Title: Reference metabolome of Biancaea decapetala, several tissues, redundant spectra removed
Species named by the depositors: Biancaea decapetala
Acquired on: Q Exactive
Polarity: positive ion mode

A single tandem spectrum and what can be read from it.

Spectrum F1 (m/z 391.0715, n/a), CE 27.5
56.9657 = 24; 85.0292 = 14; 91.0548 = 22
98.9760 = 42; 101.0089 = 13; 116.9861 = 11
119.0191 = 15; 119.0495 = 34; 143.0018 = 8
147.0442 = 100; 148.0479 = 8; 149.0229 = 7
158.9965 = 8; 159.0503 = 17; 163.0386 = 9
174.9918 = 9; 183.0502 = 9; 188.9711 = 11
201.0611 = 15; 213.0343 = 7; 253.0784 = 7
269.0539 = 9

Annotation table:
F1 (391.0715): No annotation.
